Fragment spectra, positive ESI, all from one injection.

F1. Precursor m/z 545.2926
# major (over 33%)
215.139 [C10H19N2O3+], 230.114 [C9H16N3O4+]
# moderate (8 to 33%)
119.082 [C4H11N2O2+], 195.077 [C9H11N2O3+], 202.117, 213.087, 216.141, 316.184 [C9H26N5O7+], 331.161 [C13H23N4O6+]
# minor (up to 8%)
171.113 [C8H15N2O2+], 199.108 [C9H15N2O3+], 212.105, 231.116, 269.125, 285.155, 298.174 [C9H24N5O6+], 314.130 [C8H20N5O8+], 317.192 [C12H25N6O4+]
What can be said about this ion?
Likely formula C23H40N6O9 ([M+H]+, ion C23H41N6O9+). Observed at 1.0 min.
Possible structures for C23H40N6O9 [M+H]+ (probability): CC(C)C(NC(=O)C1CCCN1C(=O)C(NC(=O)C(CCC(N)=O)NC(=O)C(N)C(C)O)C(C)O)C(=O)O (in silico): 0.22; not listed: 0.78

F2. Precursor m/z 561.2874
# major (over 33%)
214.118 [C9H16N3O3+], 244.092 [C9H14N3O5+], 343.159
# moderate (8 to 33%)
169.098 [C8H13N2O2+], 197.092 [C9H13N2O3+], 198.095, 199.069, 215.102, 215.133, 216.098 [C8H14N3O4+], 217.080, 225.120 [C6H17N4O5+], 226.078, 243.134, 244.164, 245.081, 326.140, 344.146 [C14H22N3O7+]
What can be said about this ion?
Likely formula C23H40N6O10 ([M+H]+, ion C23H41N6O10+). Observed at 1.1 min.

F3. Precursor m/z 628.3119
# major (over 33%)
244.166 [C11H22N3O3+], 628.314 [C27H46N7O8S+ precursor]
# moderate (8 to 33%)
104.054 [C4H10NS+], 129.102 [C6H13N2O+], 147.113 [C6H15N2O2+], 226.153 [C6H20N5O4+], 238.120 [C11H16N3O3+], 245.174, 314.119, 315.204 [C14H27N4O4+]
# minor (up to 8%)
101.104, 120.082, 130.109, 228.138, 263.140, 312.154, 357.155, 533.246
What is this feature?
Likely formula C27H45N7O8S ([M+H]+, ion C27H46N7O8S+). Class: Polypeptides. Observed at 1.2 min.
Possible structures for C27H45N7O8S [M+H]+ (probability): CSCCC(NC(=O)C(C)NC(=O)C1CCC(=O)N1)C(=O)NC(C)C(=O)N1CCCC1C(=O)NC(CCCCN)C(=O)O (in silico): 0.20; not listed: 0.80

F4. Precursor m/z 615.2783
# major (over 33%)
247.112
# moderate (8 to 33%)
129.102 [C6H13N2O+], 181.096, 209.093 [C10H13N2O3+], 222.125 [C11H16N3O2+], 240.134 [C11H18N3O3+], 248.114, 351.170 [C13H27N4O5S+], 369.177, 615.278 [C26H43N6O9S+ precursor]
# minor (up to 8%)
150.060 [C5H12NO2S+], 168.106, 195.113 [C10H15N2O2+], 201.126, 227.098, 286.142, 352.166, 370.176
What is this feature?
Likely formula C26H42N6O9S ([M+H]+, ion C26H43N6O9S+). Observed at 1.3 min.
Possible structures for C26H42N6O9S [M+H]+ (probability): CSCCC(NC(=O)C1CCCN1C(=O)C(CCC(=O)O)NC(=O)C(CCCCN)NC(=O)C1CCC(=O)N1)C(=O)O (in silico): 0.23; not listed: 0.77

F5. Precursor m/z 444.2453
# major (over 33%)
147.077 [C5H11N2O3+], 244.128 [C10H18N3O4+]
# moderate (8 to 33%)
130.050 [C5H8NO3+], 173.128 [C8H17N2O2+], 227.104 [C10H15N2O4+], 245.131
# minor (up to 8%)
148.079, 166.054, 174.130, 183.150, 198.125, 199.110, 201.121, 228.106, 246.132
Best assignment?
Likely formula C19H33N5O7 ([M+H]+, ion C19H34N5O7+). Observed at 1.4 min.
Possible structures for C19H33N5O7 [M+H]+ (probability): CCC(C)C(NC(=O)C(N)CO)C(=O)N1CCCC1C(=O)NC(CCC(N)=O)C(=O)O (in silico): 0.13; CC(C)CC(NC(=O)C(N)CO)C(=O)N1CCCC1C(=O)NC(CCC(N)=O)C(=O)O (in silico): 0.06; not listed: 0.81

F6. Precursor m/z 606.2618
# major (over 33%)
203.103 [C8H15N2O4+], 217.082 [C8H13N2O5+], 231.098 [C9H15N2O5+], 245.076 [C9H13N2O6+], 346.126 [C13H20N3O8+]
# moderate (8 to 33%)
102.058, 140.071 [C7H10NO2+], 158.081 [C7H12NO3+], 168.066 [C8H10NO3+], 185.091, 213.085, 227.064, 243.135 [C11H19N2O4+], 328.119, 347.123, 447.172 [C17H27N4O10+], 475.170, 606.264 [C24H40N5O13+ precursor]
What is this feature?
Likely formula C24H39N5O13 ([M+H]+, ion C24H40N5O13+). Observed at 2.0 min.
Possible structures for C24H39N5O13 [M+H]+ (probability): CCC(C)C(NC(=O)C(CCC(=O)O)NC(=O)C(CC(=O)O)NC(=O)C(CCC(=O)O)NC(=O)C(N)C(C)O)C(=O)O (in silico): 0.06; CC(C)CC(NC(=O)C(CCC(=O)O)NC(=O)C(CC(=O)O)NC(=O)C(CCC(=O)O)NC(=O)C(N)C(C)O)C(=O)O (in silico): 0.04; not listed: 0.90

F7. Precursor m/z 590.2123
# major (over 33%)
155.083 [C7H11N2O2+], 167.083, 215.088, 219.100, 243.082
# moderate (8 to 33%)
102.056 [C4H8NO2+], 129.103 [C6H13N2O+], 130.056, 148.060 [C5H10NO4+], 173.092 [C7H13N2O3+], 195.082 [C14H11O+], 201.086, 201.125 [C9H17N2O3+], 217.118 [C9H17N2O4+], 245.075, 344.124, 372.116, 373.130
What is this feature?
Likely formula C23H35N5O11S ([M+H]+, ion C23H36N5O11S+). Observed at 2.0 min.
Possible structures for C23H35N5O11S [M+H]+ (probability): CSCCC(NC(=O)C1CCC(=O)N1)C(=O)NC(CCC(=O)O)C(=O)NC(C)C(=O)NC(CCC(=O)O)C(=O)O (in silico): 0.21; not listed: 0.79

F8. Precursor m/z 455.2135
# major (over 33%)
215.139 [C10H19N2O3+]
# moderate (8 to 33%)
167.082 [C8H11N2O2+], 216.141
# minor (up to 8%)
129.066, 169.133 [C9H17N2O+], 181.098 [C9H13N2O2+], 195.077 [C9H11N2O3+], 213.087 [C9H13N2O4+], 241.082, 292.129
Best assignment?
The ion is C20H31N4O8+. Observed at 2.3 min.
Possible structures for C20H32N4O9 [M+H-H2O]+ (probability): CC(C)C(NC(=O)C1CCCN1C(=O)C(CCC(=O)O)NC(=O)C(N)CCC(=O)O)C(=O)O (in silico): 0.21; not listed: 0.79

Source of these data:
Sample origin: Vibrio coralliilyticus
Mass spectrometer: maXis
Sample metadata: material: bacterial culture; treatment: monoculture; setting: 28 °C; method: C18 reversed phase, ESI positive, maXis Q-TOF
Title: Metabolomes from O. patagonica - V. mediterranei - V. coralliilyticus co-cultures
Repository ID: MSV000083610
